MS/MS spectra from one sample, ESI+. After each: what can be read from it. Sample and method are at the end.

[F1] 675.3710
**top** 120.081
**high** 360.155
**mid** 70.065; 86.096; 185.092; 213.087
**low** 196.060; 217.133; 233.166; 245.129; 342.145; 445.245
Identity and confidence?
Ion C33H51N6O9+, likely [M+H]+ of C33H50N6O9; structure open. RT = 218 s.
Peak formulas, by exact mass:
  m/z 360.155 C18H22N3O5+
  m/z 342.145 C18H20N3O4+
  m/z 245.129 C14H17N2O2+
  m/z 233.166 C14H21N2O+
  m/z 217.133 C13H17N2O+
  m/z 213.087 C9H13N2O4+
  m/z 196.060 C9H10NO4+
  m/z 185.092 C8H13N2O3+
  m/z 120.081 C8H10N+
  m/z 86.096 C5H12N+
  m/z 70.065 C4H8N+

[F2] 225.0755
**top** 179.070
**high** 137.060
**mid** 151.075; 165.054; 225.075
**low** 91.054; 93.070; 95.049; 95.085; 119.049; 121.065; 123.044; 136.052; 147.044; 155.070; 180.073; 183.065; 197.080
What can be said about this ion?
Ion formula C11H13O5+; adduct and structure open. RT = 216 s.
Peak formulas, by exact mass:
  m/z 225.075 C11H13O5+ (precursor)
  m/z 197.080 C10H13O4+ loss of CO
  m/z 183.065 C9H11O4+ loss of C2H2O
  m/z 179.070 C10H11O3+ loss of CH2O2
  m/z 165.054 C9H9O3+ loss of C2H4O2
  m/z 155.070 C8H11O3+ loss of C3H2O2
  m/z 151.075 C9H11O2+ loss of C2H2O3
  m/z 147.044 C9H7O2+ loss of C2H6O3
  m/z 137.060 C8H9O2+ loss of C3H4O3
  m/z 123.044 C7H7O2+ loss of C4H6O3
  m/z 121.065 C8H9O+ loss of C3H4O4
  m/z 119.049 C8H7O+ loss of C3H6O4
  m/z 95.085 C7H11+ loss of C4H2O5
  m/z 95.049 C6H7O+ loss of C5H6O4
  m/z 93.070 C7H9+ loss of C4H4O5
  m/z 91.054 C7H7+ loss of C4H6O5

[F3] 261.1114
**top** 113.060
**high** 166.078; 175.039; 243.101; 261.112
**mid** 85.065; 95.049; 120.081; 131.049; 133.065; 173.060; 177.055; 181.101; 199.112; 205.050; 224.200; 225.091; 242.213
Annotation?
Formula only (level 4): ion C15H17O4+; adduct uncertain. RT = 211 s.
Peak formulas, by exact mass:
  m/z 261.112 C15H17O4+ (precursor)
  m/z 243.101 C15H15O3+ loss of H2O
  m/z 225.091 C15H13O2+ loss of 2 H2O
  m/z 205.050 C11H9O4+ loss of C4H8
  m/z 199.112 C14H15O+ loss of CH2O3
  m/z 181.101 C14H13+ loss of CH4O4
  m/z 177.055 C10H9O3+ loss of C5H8O
  m/z 175.039 C10H7O3+ loss of C5H10O
  m/z 173.060 C11H9O2+ loss of C4H8O2
  m/z 166.078 C13H10+•
  m/z 133.065 C9H9O+ loss of C6H8O3
  m/z 131.049 C9H7O+ loss of C6H10O3
  m/z 113.060 C6H9O2+ loss of C9H8O2
  m/z 95.049 C6H7O+ loss of C9H10O3
  m/z 85.065 C5H9O+ loss of C10H8O3

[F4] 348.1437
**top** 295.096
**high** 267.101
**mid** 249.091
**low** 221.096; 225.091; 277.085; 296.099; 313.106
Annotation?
Ion formula C18H22NO6+; adduct and structure open. RT = 205 s.
Peak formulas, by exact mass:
  m/z 313.106 C18H17O5+ loss of H2O + NH3
  m/z 295.096 C18H15O4+ loss of 2 H2O + NH3
  m/z 277.085 C18H13O3+ loss of H9NO3
  m/z 267.101 C17H15O3+ loss of CH7NO3
  m/z 249.091 C17H13O2+ loss of CH9NO4
  m/z 225.091 C15H13O2+ loss of C3H9NO4
  m/z 221.096 C16H13O+ loss of C2H9NO5

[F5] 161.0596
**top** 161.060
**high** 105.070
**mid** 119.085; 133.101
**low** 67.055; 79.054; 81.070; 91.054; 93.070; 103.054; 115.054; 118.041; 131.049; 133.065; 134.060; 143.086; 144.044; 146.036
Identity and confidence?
Ion formula C10H9O2+; adduct and structure open. RT = 228 s.
Peak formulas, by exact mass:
  m/z 161.060 C10H9O2+ (precursor)
  m/z 146.036 C9H6O2+•
  m/z 133.065 C9H9O+ loss of CO
  m/z 131.049 C9H7O+ loss of CH2O
  m/z 118.041 C8H6O+•
  m/z 115.054 C9H7+ loss of CH2O2
  m/z 105.070 C8H9+ loss of C2O2
  m/z 103.054 C8H7+ loss of C2H2O2
  m/z 91.054 C7H7+ loss of C3H2O2
  m/z 79.054 C6H7+ loss of C4H2O2
Ranked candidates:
  2-Methoxycinnamic acid, COc1ccccc1C=CC(=O)O as [M+H-H2O]+, p=0.35
  6-Methylcoumarin, Cc1ccc2oc(=O)ccc2c1 as [M+H]+, p=0.03
  none of these, p=0.62

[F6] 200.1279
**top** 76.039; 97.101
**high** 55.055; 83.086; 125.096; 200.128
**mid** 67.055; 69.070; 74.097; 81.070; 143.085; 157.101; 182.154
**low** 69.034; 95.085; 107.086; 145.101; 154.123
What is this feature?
Level 3: related to the [M+H-H2O]+ ion of 3-hydroxylauroyl glycine, CCCCCCCCCC(O)CC(=O)NCC(=O)O, with -C4H8 (-56.0626 Da). That gives C10H18NO3+. The scaffold is a hypothesis. RT = 210 s.
Peak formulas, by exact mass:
  m/z 200.128 C10H18NO3+ (precursor)
  m/z 154.123 C9H16NO+ loss of CH2O2
  m/z 125.096 C8H13O+ loss of C2H5NO2
  m/z 107.086 C8H11+ loss of C2H7NO3
  m/z 97.101 C7H13+ loss of C3H5NO3
  m/z 95.085 C7H11+ loss of C3H7NO3
  m/z 83.086 C6H11+ loss of C4H7NO3
  m/z 81.070 C6H9+ loss of C4H9NO3
  m/z 76.039 C2H6NO2+ loss of C8H12O
  m/z 69.070 C5H9+ loss of C5H9NO3
  m/z 69.034 C4H5O+ loss of C6H13NO2
  m/z 67.055 C5H7+ loss of C5H11NO3
  m/z 55.055 C4H7+ loss of C6H11NO3

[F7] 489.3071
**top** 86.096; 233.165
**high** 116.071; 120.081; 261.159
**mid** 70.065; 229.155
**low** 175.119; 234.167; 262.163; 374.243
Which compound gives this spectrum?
Ion C26H41N4O5+, likely [M+H]+ of C26H40N4O5; structure open. RT = 212 s.
Peak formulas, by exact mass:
  m/z 374.243 C21H32N3O3+ loss of C5H9NO2
  m/z 261.159 C15H21N2O2+
  m/z 233.165 C14H21N2O+
  m/z 229.155 C11H21N2O3+
  m/z 175.119 C6H15N4O2+
  m/z 120.081 C8H10N+
  m/z 116.071 C5H10NO2+
  m/z 86.096 C5H12N+
  m/z 70.065 C4H8N+
Ranked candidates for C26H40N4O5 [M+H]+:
  CCC(C)C(N)C(=O)NC(Cc1ccccc1)C(=O)NC(C(=O)N1CCCC1C(=O)O)C(C)CC (in silico), p=0.09
  CCC(C)C(N)C(=O)NC(Cc1ccccc1)C(=O)NC(CC(C)C)C(=O)N1CCCC1C(=O)O (in silico), p=0.03
  CCC(C)C(NC(=O)C(Cc1ccccc1)NC(=O)C(N)CC(C)C)C(=O)N1CCCC1C(=O)O (in silico), p=0.03
  none of these, p=0.85

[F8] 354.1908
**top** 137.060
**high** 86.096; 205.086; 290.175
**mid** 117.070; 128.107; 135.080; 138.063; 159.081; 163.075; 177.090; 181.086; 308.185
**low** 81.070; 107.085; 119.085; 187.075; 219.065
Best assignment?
Ion C18H28NO6+, likely [M+H]+ of C18H27NO6; structure open. RT = 212 s.
Peak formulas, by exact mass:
  m/z 308.185 C17H26NO4+ loss of CH2O2
  m/z 290.175 C17H24NO3+ loss of CH2O2 + H2O
  m/z 205.086 C12H13O3+ loss of C6H15NO3
  m/z 187.075 C12H11O2+ loss of C6H17NO4
  m/z 181.086 C10H13O3+ loss of C8H15NO3
  m/z 177.090 C11H13O2+ loss of C7H15NO4
  m/z 163.075 C10H11O2+ loss of C8H17NO4
  m/z 159.081 C11H11O+ loss of C7H17NO5
  m/z 137.060 C8H9O2+
  m/z 135.080 C9H11O+
  m/z 128.107 C7H14NO+
  m/z 119.085 C9H11+
  m/z 117.070 C9H9+
  m/z 107.085 C8H11+
  m/z 86.096 C5H12N+
  m/z 81.070 C6H9+

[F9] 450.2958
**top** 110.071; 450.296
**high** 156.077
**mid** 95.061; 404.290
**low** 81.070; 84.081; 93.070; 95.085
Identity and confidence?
Ion C24H40N3O5+, likely [M+H]+ of C24H39N3O5; structure open. RT = 222 s.
Peak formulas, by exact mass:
  m/z 450.296 C24H40N3O5+ (precursor)
  m/z 404.290 C23H38N3O3+ loss of CH2O2
  m/z 156.077 C6H10N3O2+
  m/z 110.071 C5H8N3+
  m/z 95.085 C7H11+
  m/z 95.061 C5H7N2+
  m/z 93.070 C7H9+
  m/z 84.081 C5H10N+
  m/z 81.070 C6H9+

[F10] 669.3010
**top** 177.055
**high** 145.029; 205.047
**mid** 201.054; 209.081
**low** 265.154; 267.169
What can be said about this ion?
Unassigned. RT = 215 s

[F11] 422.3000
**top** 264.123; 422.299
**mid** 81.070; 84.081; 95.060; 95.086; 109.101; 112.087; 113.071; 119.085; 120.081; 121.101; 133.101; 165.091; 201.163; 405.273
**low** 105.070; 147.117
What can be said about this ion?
Formula only (level 4): C23H39N3O4, [M+H]+. RT = 226 s.
Peak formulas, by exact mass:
  m/z 422.299 C23H40N3O4+ (precursor)
  m/z 405.273 C23H37N2O4+ loss of NH3
  m/z 264.123 C14H18NO4+ loss of C9H22N2
  m/z 201.163 C15H21+
  m/z 165.091 C10H13O2+
  m/z 147.117 C11H15+
  m/z 133.101 C10H13+
  m/z 121.101 C9H13+
  m/z 120.081 C8H10N+
  m/z 119.085 C9H11+
  m/z 113.071 C5H9N2O+
  m/z 112.087 C5H10N3+
  m/z 109.101 C8H13+
  m/z 105.070 C8H9+
  m/z 95.086 C7H11+
  m/z 95.060 C5H7N2+
  m/z 84.081 C5H10N+
  m/z 81.070 C6H9+

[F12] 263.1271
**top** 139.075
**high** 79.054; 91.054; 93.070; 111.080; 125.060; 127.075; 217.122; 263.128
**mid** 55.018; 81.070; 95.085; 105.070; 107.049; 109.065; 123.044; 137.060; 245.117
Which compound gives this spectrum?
Ion formula C15H19O4+; adduct and structure open. RT = 207 s.
Peak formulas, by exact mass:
  m/z 263.128 C15H19O4+ (precursor)
  m/z 245.117 C15H17O3+ loss of H2O
  m/z 217.122 C14H17O2+ loss of CH2O2
  m/z 139.075 C8H11O2+ loss of C7H8O2
  m/z 137.060 C8H9O2+ loss of C7H10O2
  m/z 127.075 C7H11O2+ loss of C8H8O2
  m/z 125.060 C7H9O2+ loss of C8H10O2
  m/z 123.044 C7H7O2+ loss of C8H12O2
  m/z 111.080 C7H11O+ loss of C8H8O3
  m/z 109.065 C7H9O+ loss of C8H10O3
  m/z 107.049 C7H7O+ loss of C8H12O3
  m/z 105.070 C8H9+ loss of C7H10O4
  m/z 95.085 C7H11+ loss of C8H8O4
  m/z 93.070 C7H9+ loss of C8H10O4
  m/z 91.054 C7H7+ loss of C8H12O4
  m/z 81.070 C6H9+ loss of C9H10O4
  m/z 79.054 C6H7+ loss of C9H12O4
  m/z 55.018 C3H3O+

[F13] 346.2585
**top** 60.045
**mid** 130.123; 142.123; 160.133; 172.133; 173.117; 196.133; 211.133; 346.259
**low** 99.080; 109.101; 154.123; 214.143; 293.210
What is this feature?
Ion formula C18H36NO5+; adduct and structure open. Another ion of the same compound would help confirm this. RT = 218 s.
Peak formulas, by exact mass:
  m/z 346.259 C18H36NO5+ (precursor)
  m/z 293.210 C18H29O3+ loss of 2 H2O + NH3
  m/z 214.143 C11H20NO3+ loss of C7H16O2
  m/z 173.117 C9H17O3+ loss of C9H19NO2
  m/z 172.133 C9H18NO2+ loss of C9H18O3
  m/z 160.133 C8H18NO2+ loss of C10H18O3
  m/z 154.123 C9H16NO+ loss of C9H20O4
  m/z 142.123 C8H16NO+
  m/z 130.123 C7H16NO+
  m/z 109.101 C8H13+
  m/z 99.080 C6H11O+
  m/z 60.045 C2H6NO+

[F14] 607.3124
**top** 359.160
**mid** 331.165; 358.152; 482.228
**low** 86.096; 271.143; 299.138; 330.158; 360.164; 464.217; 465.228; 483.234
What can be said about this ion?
Ion C33H43N4O7+, likely [M+H]+ of C33H42N4O7; structure open. RT = 215 s.
Peak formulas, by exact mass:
  m/z 482.228 C26H32N3O6+ loss of C7H11NO
  m/z 465.228 C28H33O6+ loss of C5H10N4O
  m/z 464.217 C26H30N3O5+ loss of C7H13NO2
  m/z 359.160 C19H23N2O5+
  m/z 358.152 C19H22N2O5+•
  m/z 331.165 C18H23N2O4+
  m/z 299.138 C17H19N2O3+
  m/z 271.143 C16H19N2O2+
  m/z 86.096 C5H12N+

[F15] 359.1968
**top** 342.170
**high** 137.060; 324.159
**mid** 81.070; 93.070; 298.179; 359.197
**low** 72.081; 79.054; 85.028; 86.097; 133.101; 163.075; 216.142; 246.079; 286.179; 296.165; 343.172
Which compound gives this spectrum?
C20H27N2O4+ fits the precursor and fragments; [M+H]+ of C20H26N2O4. Structure not assigned. RT = 214 s.
Peak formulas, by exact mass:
  m/z 359.197 C20H27N2O4+ (precursor)
  m/z 342.170 C20H24NO4+ loss of NH3
  m/z 324.159 C20H22NO3+ loss of H2O + NH3
  m/z 298.179 C19H24NO2+ loss of CH3NO2
  m/z 296.165 C19H22NO2+ loss of CH5NO2
  m/z 286.179 C18H24NO2+ loss of C2H3NO2
  m/z 163.075 C10H11O2+ loss of C10H16N2O2
  m/z 137.060 C8H9O2+
  m/z 133.101 C10H13+
  m/z 93.070 C7H9+
  m/z 86.097 C5H12N+
  m/z 85.028 C4H5O2+
  m/z 81.070 C6H9+
  m/z 79.054 C6H7+
  m/z 72.081 C4H10N+

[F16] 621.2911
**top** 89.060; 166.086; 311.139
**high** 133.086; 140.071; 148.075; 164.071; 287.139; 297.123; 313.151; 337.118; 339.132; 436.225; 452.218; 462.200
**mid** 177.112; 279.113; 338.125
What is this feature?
Ion C33H41N4O8+, likely [M+H]+ of C33H40N4O8; structure open. Class: Tetrapyrroles and derivatives. RT = 225 s.
Peak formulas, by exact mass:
  m/z 462.200 C23H30N2O8+•
  m/z 452.218 C25H30N3O5+ loss of C8H11NO3
  m/z 339.132 C19H19N2O4+
  m/z 338.125 C19H18N2O4+•
  m/z 337.118 C19H17N2O4+
  m/z 313.151 C13H21N4O5+
  m/z 311.139 C18H19N2O3+
  m/z 297.123 C17H17N2O3+
  m/z 287.139 C16H19N2O3+
  m/z 279.113 C17H15N2O2+
  m/z 166.086 C9H12NO2+
  m/z 164.071 C9H10NO2+
  m/z 148.075 C9H10NO+
  m/z 140.071 C7H10NO2+

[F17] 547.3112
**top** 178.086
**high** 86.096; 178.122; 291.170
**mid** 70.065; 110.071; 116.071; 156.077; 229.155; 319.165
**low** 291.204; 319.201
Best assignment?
Ion C28H43N4O7+, likely [M+H]+ of C28H42N4O7; structure open. RT = 216 s.
Peak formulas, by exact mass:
  m/z 319.201 C18H27N2O3+
  m/z 319.165 C17H23N2O4+
  m/z 291.170 C16H23N2O3+
  m/z 229.155 C11H21N2O3+
  m/z 178.122 C11H16NO+
  m/z 178.086 C10H12NO2+
  m/z 156.077 C6H10N3O2+
  m/z 116.071 C5H10NO2+
  m/z 110.071 C5H8N3+
  m/z 86.096 C5H12N+
  m/z 70.065 C4H8N+

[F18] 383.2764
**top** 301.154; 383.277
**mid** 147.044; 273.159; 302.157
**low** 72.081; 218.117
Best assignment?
No annotation. RT = 223 s

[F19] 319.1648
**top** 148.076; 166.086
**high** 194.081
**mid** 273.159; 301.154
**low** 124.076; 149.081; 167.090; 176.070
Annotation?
Ion formula C17H23N2O4+; adduct and structure open. RT = 218 s.
Peak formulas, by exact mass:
  m/z 301.154 C17H21N2O3+ loss of H2O
  m/z 273.159 C16H21N2O2+ loss of CH2O2
  m/z 194.081 C10H12NO3+ loss of C7H11NO
  m/z 176.070 C10H10NO2+ loss of C7H13NO2
  m/z 166.086 C9H12NO2+ loss of C8H11NO2
  m/z 148.076 C9H10NO+ loss of C8H13NO3
  m/z 124.076 C7H10NO+ loss of C10H13NO3

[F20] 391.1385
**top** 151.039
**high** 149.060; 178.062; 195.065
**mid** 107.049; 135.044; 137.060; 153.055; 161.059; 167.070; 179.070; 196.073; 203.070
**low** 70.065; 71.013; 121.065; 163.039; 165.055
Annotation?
Ion formula C20H23O8+; adduct and structure open. RT = 210 s.
Peak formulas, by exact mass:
  m/z 203.070 C12H11O3+ loss of C8H12O5
  m/z 196.073 C10H12O4+•
  m/z 195.065 C10H11O4+ loss of C10H12O4
  m/z 179.070 C10H11O3+
  m/z 178.062 C10H10O3+•
  m/z 167.070 C9H11O3+
  m/z 165.055 C9H9O3+
  m/z 163.039 C9H7O3+
  m/z 161.059 C10H9O2+
  m/z 153.055 C8H9O3+
  m/z 151.039 C8H7O3+
  m/z 149.060 C9H9O2+
  m/z 137.060 C8H9O2+
  m/z 135.044 C8H7O2+
  m/z 121.065 C8H9O+
  m/z 107.049 C7H7O+
  m/z 71.013 C3H3O2+

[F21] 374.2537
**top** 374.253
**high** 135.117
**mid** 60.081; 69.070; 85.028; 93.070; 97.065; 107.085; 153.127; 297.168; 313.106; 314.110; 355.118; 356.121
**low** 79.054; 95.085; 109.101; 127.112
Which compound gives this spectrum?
[M+H]+ of CAR 12:1;O2, C19H35NO6 (rule-based lipid annotation). The places of the oxygens and of any double bond are not determined. RT = 215 s.
Peak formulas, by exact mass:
  m/z 374.253 C19H36NO6+ (precursor)
  m/z 297.168 C16H25O5+ loss of C3H11NO
  m/z 153.127 C10H17O+
  m/z 135.117 C10H15+
  m/z 127.112 C8H15O+
  m/z 109.101 C8H13+
  m/z 107.085 C8H11+
  m/z 97.065 C6H9O+
  m/z 95.085 C7H11+
  m/z 93.070 C7H9+
  m/z 85.028 C4H5O2+
  m/z 79.054 C6H7+
  m/z 69.070 C5H9+
  m/z 60.081 C3H10N+

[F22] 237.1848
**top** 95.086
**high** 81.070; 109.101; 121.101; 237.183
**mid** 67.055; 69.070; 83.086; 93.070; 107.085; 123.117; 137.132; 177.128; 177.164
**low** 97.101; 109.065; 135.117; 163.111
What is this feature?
Ion C15H25O2+, likely [M+H]+ of C15H24O2; structure open. RT = 208 s.
Peak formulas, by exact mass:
  m/z 237.183 C15H25O2+ (precursor)
  m/z 177.164 C13H21+ loss of C2H4O2
  m/z 177.128 C12H17O+ loss of C3H8O
  m/z 163.111 C11H15O+ loss of C4H10O
  m/z 137.132 C10H17+ loss of C5H8O2
  m/z 135.117 C10H15+ loss of C5H10O2
  m/z 123.117 C9H15+ loss of C6H10O2
  m/z 121.101 C9H13+ loss of C6H12O2
  m/z 109.101 C8H13+ loss of C7H12O2
  m/z 109.065 C7H9O+ loss of C8H16O
  m/z 107.085 C8H11+ loss of C7H14O2
  m/z 97.101 C7H13+ loss of C8H12O2
  m/z 95.086 C7H11+ loss of C8H14O2
  m/z 93.070 C7H9+ loss of C8H16O2
  m/z 83.086 C6H11+ loss of C9H14O2
  m/z 81.070 C6H9+ loss of C9H16O2
  m/z 69.070 C5H9+ loss of C10H16O2
  m/z 67.055 C5H7+ loss of C10H18O2

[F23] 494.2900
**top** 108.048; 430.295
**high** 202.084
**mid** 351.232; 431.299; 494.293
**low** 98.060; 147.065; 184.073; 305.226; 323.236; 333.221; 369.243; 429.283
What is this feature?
No annotation. RT = 228 s

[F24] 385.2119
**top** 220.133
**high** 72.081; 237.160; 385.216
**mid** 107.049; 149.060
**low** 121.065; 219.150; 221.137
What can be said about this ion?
Ion formula C22H29N2O4+; adduct and structure open. RT = 204 s.
Peak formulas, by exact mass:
  m/z 385.216 C22H29N2O4+ (precursor)
  m/z 237.160 C13H21N2O2+ loss of C9H8O2
  m/z 220.133 C13H18NO2+ loss of C9H11NO2
  m/z 219.150 C13H19N2O+ loss of C9H10O3
  m/z 149.060 C9H9O2+
  m/z 121.065 C8H9O+
  m/z 107.049 C7H7O+
  m/z 72.081 C4H10N+

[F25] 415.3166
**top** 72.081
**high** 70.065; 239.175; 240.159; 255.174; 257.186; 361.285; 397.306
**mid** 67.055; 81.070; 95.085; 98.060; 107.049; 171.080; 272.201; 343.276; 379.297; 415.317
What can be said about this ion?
Ion C22H43N2O5+, likely [M+H]+ of C22H42N2O5; structure open. RT = 226 s.
Peak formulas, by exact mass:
  m/z 415.317 C22H43N2O5+ (precursor)
  m/z 397.306 C22H41N2O4+ loss of H2O
  m/z 379.297 C22H39N2O3+ loss of 2 H2O
  m/z 361.285 C22H37N2O2+ loss of 3 H2O
  m/z 257.186 C13H25N2O3+ loss of C9H18O2
  m/z 240.159 C13H22NO3+ loss of C9H21NO2
  m/z 239.175 C13H23N2O2+ loss of C9H20O3
  m/z 171.080 C12H11O+
  m/z 107.049 C7H7O+
  m/z 98.060 C5H8NO+
  m/z 95.085 C7H11+
  m/z 81.070 C6H9+
  m/z 72.081 C4H10N+
  m/z 70.065 C4H8N+
  m/z 67.055 C5H7+

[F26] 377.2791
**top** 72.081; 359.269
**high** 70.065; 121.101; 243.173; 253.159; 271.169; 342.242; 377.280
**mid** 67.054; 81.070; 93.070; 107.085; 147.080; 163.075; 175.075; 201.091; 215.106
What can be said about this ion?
Ion C22H37N2O3+, likely [M+H]+ of C22H36N2O3; structure open. RT = 209 s.
Peak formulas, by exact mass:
  m/z 377.280 C22H37N2O3+ (precursor)
  m/z 359.269 C22H35N2O2+ loss of H2O
  m/z 342.242 C22H32NO2+ loss of H2O + NH3
  m/z 243.173 C17H23O+ loss of C5H14N2O2
  m/z 201.091 C13H13O2+ loss of C9H24N2O
  m/z 175.075 C11H11O2+
  m/z 163.075 C10H11O2+
  m/z 147.080 C10H11O+
  m/z 121.101 C9H13+
  m/z 107.085 C8H11+
  m/z 93.070 C7H9+
  m/z 81.070 C6H9+
  m/z 72.081 C4H10N+
  m/z 70.065 C4H8N+
  m/z 67.054 C5H7+

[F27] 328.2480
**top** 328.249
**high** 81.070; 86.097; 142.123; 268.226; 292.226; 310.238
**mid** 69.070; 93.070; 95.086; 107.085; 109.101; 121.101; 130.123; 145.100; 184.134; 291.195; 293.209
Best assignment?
Ion formula C18H34NO4+; adduct and structure open. RT = 223 s.
Peak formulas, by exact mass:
  m/z 328.249 C18H34NO4+ (precursor)
  m/z 310.238 C18H32NO3+ loss of H2O
  m/z 292.226 C18H30NO2+ loss of 2 H2O
  m/z 268.226 C16H30NO2+ loss of C2H4O2
  m/z 184.134 C10H18NO2+ loss of C8H16O2
  m/z 145.100 C11H13+ loss of C7H21NO4
  m/z 142.123 C8H16NO+ loss of C10H18O3
  m/z 130.123 C7H16NO+ loss of C11H18O3
  m/z 121.101 C9H13+
  m/z 109.101 C8H13+
  m/z 107.085 C8H11+
  m/z 95.086 C7H11+
  m/z 93.070 C7H9+
  m/z 86.097 C5H12N+
  m/z 81.070 C6H9+
  m/z 69.070 C5H9+

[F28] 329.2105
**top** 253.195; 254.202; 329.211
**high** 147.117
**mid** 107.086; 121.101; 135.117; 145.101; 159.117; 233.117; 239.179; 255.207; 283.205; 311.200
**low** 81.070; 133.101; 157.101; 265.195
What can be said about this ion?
Ion formula C21H29O3+; adduct and structure open. RT = 214 s.
Peak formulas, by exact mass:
  m/z 329.211 C21H29O3+ (precursor)
  m/z 311.200 C21H27O2+ loss of H2O
  m/z 283.205 C20H27O+ loss of CH2O2
  m/z 265.195 C20H25+ loss of CH2O2 + H2O
  m/z 254.202 C19H26+•
  m/z 253.195 C19H25+ loss of C2H4O3
  m/z 239.179 C18H23+ loss of C3H6O3
  m/z 233.117 C14H17O3+ loss of C7H12
  m/z 159.117 C12H15+ loss of C9H14O3
  m/z 157.101 C12H13+ loss of C9H16O3
  m/z 147.117 C11H15+ loss of C10H14O3
  m/z 145.101 C11H13+ loss of C10H16O3
  m/z 135.117 C10H15+ loss of C11H14O3
  m/z 133.101 C10H13+ loss of C11H16O3
  m/z 121.101 C9H13+
  m/z 107.086 C8H11+
  m/z 81.070 C6H9+

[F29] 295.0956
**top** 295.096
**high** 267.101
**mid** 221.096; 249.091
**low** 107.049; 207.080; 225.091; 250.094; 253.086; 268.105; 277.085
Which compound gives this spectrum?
Ion formula C18H15O4+; adduct and structure open. RT = 205 s.
Peak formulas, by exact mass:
  m/z 295.096 C18H15O4+ (precursor)
  m/z 277.085 C18H13O3+ loss of H2O
  m/z 267.101 C17H15O3+ loss of CO
  m/z 253.086 C16H13O3+ loss of C2H2O
  m/z 249.091 C17H13O2+ loss of CH2O2
  m/z 225.091 C15H13O2+ loss of C3H2O2
  m/z 221.096 C16H13O+ loss of C2H2O3
  m/z 207.080 C15H11O+ loss of C3H4O3
  m/z 107.049 C7H7O+ loss of C11H8O3

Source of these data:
Species: Homo sapiens
Mass spectrometer: Q Exactive
Preparation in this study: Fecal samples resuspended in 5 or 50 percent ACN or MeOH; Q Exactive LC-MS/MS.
Sample metadata: extract: 5% methanol; material: feces
Dataset: Fecal characterization test dataset
Accession: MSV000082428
